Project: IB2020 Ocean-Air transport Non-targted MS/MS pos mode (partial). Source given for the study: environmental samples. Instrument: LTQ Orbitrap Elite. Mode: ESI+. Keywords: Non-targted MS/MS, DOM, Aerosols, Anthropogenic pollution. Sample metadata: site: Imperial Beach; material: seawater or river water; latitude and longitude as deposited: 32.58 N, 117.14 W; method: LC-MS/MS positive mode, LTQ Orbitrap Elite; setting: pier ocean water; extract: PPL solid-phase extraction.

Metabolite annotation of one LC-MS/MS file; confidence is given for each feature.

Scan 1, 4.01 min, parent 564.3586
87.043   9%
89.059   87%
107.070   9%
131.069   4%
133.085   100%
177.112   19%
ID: Formula C24H50O13, ion [M+NH4]+. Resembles dodecaethylene glycol (C(COCCO)OCCOCCOCCOCCOCCOCCOCCOCCOCCOCCO) but not peak for peak; possibly an isomer.

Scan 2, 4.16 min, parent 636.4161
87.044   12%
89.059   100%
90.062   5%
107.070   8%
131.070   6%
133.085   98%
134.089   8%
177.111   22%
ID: Ion C28H62NO14+, likely [M+NH4]+ of C28H58O14; structure open. (p = 0.94).
Possible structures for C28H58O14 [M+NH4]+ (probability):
- CCOCCOCCOCCOCCOCCOCCOCCOCCOCCOCCOCCOCCOCCO 0.19
- OCCOCCOCCOCCOCCOCCOCCCCOCCOCCOCCOCCOCCOCCO (in silico) 0.13
- none of these 0.68

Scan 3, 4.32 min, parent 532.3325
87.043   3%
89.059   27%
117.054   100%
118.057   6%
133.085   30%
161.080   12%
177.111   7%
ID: Ion C23H50NO12+, likely [M+NH4]+ of C23H46O12; structure open. (p = 0.99).
Possible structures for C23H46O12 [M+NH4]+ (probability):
- CCOCCOCCOCCOCCOCCOCCOCCOCCOCCOCC(=O)OC 0.30
- CCOC(=O)CCOCCOCCOCCOCCOCCOCCOCCOCCOCCO 0.08
- none of these 0.62

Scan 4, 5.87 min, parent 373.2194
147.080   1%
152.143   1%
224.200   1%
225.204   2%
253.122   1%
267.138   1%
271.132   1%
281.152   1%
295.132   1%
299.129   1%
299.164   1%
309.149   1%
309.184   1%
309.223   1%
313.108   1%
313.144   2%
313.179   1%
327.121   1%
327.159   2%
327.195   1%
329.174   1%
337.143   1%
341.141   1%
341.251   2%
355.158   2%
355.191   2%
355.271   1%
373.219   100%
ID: Unknown.

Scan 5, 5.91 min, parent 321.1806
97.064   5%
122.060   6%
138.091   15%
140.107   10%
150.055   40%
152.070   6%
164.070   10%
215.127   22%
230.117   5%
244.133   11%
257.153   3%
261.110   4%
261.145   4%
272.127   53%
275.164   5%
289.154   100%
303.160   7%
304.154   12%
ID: Ion C17H25N2O4+, likely [M+H]+ of C17H24N2O4; structure open. (p = 0.83)

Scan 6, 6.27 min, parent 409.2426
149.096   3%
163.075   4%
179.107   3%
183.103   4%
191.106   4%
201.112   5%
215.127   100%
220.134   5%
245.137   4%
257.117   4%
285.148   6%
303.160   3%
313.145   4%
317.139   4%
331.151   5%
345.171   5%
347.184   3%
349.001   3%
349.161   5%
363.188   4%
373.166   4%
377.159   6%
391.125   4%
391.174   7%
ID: Not annotated.

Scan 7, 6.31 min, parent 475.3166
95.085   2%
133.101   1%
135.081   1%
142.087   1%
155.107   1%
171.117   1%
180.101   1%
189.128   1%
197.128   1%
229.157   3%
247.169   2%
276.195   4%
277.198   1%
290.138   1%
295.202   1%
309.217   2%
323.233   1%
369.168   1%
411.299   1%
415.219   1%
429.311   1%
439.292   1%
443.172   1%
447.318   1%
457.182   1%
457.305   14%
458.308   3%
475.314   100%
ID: Composition C27H43N2O5+; not identified further. (p = 0.99)

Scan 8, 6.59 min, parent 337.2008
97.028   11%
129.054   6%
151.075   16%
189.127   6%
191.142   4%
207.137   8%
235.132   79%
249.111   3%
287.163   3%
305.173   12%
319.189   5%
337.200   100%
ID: Ion C19H29O5+, likely [M+H]+ of C19H28O5; structure open. (p = 0.82)
